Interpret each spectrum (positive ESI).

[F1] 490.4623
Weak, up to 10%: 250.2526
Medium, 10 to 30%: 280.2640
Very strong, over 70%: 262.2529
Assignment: Main product ions: 280.2640 C18H34NO+, 262.2529 C18H32N+, 250.2526 C17H32N+. Ion formula C32H60NO2+; adduct and structure open. Confidence 0.96.

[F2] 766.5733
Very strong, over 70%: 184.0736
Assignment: Ion formula C44H81NO7P+; adduct and structure open. Likely class: Glycerophospholipids. Confidence 1.00.

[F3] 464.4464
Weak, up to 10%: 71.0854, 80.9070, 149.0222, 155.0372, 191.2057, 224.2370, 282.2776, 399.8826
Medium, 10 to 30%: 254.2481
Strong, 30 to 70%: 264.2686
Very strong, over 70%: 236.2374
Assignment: Assigned ions: 264.2686 C18H34N+, 254.2481 C16H32NO+, 236.2374 C16H30N+. Fragments are those of a ceramide. Mass fits Cer 30:1;O2, C30H59NO3, as [M+H-H2O]+. Sum composition; the individual chains are not resolved.

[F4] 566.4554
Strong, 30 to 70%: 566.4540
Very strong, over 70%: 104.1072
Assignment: Ion C30H65NO6P+, likely [M+H]+ of C30H64NO6P; structure open. Likely class: Glycerophospholipids. Confidence 0.97.

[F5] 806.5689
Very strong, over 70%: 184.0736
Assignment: Ion C46H81NO8P+, likely [M+H]+ of C46H80NO8P; structure open. Likely class: Glycerophospholipids. Confidence 0.95.

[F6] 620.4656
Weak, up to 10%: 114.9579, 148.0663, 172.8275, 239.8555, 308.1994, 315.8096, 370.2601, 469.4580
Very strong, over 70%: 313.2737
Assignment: Ion formula C33H67NO7P+; adduct and structure open. Likely class: Glycerophospholipids. Confidence 0.92.

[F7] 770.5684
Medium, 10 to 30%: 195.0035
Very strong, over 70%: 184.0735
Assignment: Best ion formula, uncertain: C43H81NO8P+.

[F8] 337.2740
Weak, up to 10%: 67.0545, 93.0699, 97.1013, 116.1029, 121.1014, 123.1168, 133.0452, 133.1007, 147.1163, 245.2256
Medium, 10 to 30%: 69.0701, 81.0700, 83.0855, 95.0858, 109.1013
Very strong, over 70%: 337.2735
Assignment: Peaks explained: 109.1013 C8H13+, 95.0858 C7H11+, 81.0700 C6H9+, 69.0701 C5H9+. Ion formula C21H37O3+; adduct and structure open. Confidence 1.00.

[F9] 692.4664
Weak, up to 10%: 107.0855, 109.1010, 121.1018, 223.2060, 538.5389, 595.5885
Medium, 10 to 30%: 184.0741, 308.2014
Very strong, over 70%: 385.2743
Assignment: Assigned ions: 385.2743 C25H37O3+, 308.2014 C21H26NO+, 223.2060 C15H27O+, 184.0741 C5H15NO4P+, 121.1018 C9H13+, 109.1010 C8H13+. Ion formula C39H67NO7P+; adduct and structure open. Likely class: Glycerophospholipids. Confidence 0.97.

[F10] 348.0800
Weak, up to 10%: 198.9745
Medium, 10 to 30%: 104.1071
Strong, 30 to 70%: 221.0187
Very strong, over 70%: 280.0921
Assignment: Ion C16H15FN3O3S+; neutral C16H14FN3O3S, RDBE 11; structure open.

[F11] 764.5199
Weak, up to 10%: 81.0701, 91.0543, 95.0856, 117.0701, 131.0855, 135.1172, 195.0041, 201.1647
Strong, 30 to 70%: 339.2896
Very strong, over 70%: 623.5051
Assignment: Fragments: 623.5051 C41H67O4+, 339.2896 C21H39O3+. Level 3: PE 38:6 | C43H74NO8P | [M+H]+.

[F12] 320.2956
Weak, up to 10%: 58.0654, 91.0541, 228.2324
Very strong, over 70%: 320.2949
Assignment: Fragment formulas: 228.2324 C14H30NO+, 91.0541 C7H7+. Ion C21H38NO+, likely [M]+ of C21H38NO; structure open. Likely class: Benzene and substituted derivatives. Confidence 0.94.
Possible structures for C21H38NO [M]+ (probability): benzyl-(12-hydroxydodecyl)-dimethylazanium, C[N+](C)(CCCCCCCCCCCCO)Cc1ccccc1, p=48% | benzyl-(2-hydroxydodecyl)-dimethylazanium, CCCCCCCCCCC(O)C[N+](C)(C)Cc1ccccc1, p=12% | benzyl-(11-hydroxydodecyl)-dimethylazanium, CC(O)CCCCCCCCCC[N+](C)(C)Cc1ccccc1, p=10% | other, p=30%

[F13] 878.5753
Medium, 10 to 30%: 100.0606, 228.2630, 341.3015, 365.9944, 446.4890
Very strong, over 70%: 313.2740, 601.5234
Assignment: Best ion formula, uncertain: C45H85NO13P+. This ion alone may not settle the call. Confidence 0.75.

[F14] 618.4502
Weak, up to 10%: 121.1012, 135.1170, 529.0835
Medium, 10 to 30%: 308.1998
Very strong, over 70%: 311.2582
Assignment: Main product ions: 311.2582 C19H35O3+, 135.1170 C10H15+, 121.1012 C9H13+. Ion formula C33H65NO7P+; adduct and structure open. Likely class: Glycerophospholipids. Confidence 0.98.

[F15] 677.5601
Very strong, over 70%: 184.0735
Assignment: [M+H]+ of SM 32:0;O2, C37H77N2O6P (rule-based lipid annotation). Only the total of carbons and double bonds is known.

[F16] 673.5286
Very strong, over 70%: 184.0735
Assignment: Ion C37H74N2O6P+, likely [M+H]+ of C37H73N2O6P; structure open. Likely class: Sphingolipids. Confidence 1.00.

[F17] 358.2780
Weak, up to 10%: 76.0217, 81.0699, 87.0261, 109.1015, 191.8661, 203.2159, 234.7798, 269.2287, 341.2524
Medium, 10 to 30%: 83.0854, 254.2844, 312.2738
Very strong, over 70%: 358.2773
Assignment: Assigned ions: 312.2738 C19H38NS+, 254.2844 C17H36N+, 83.0854 C6H11+. Ion C20H40NO2S+, likely [M+H]+ of C20H39NO2S; structure open. Likely class: Carboxylic acids and derivatives. Confidence 0.82.
Possible structures for C20H39NO2S [M+H]+ (probability): CCCCCCCCCCCCCCCCC1NC(C(=O)O)CS1 (in silico), p=14% | CCCCCCCCC=CCCCCCCCNC(CS)C(=O)O (in silico), p=3% | other, p=83%

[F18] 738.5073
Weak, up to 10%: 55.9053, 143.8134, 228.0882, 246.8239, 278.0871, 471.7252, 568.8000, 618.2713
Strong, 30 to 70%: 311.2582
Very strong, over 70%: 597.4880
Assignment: Fragments are those of a phosphatidylethanolamine. Mass fits PE 36:5, C41H72NO8P, as [M+H]+.

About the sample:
Organism or sample type: Homo sapiens
Instrument: Thermo Q Exactive Orbitrap
Extract: butanol-methanol (1:1)
Method: positive polarity, reversed-phase C18
Strain: LNCaP AI
Material: LNCaP AI cells
Sample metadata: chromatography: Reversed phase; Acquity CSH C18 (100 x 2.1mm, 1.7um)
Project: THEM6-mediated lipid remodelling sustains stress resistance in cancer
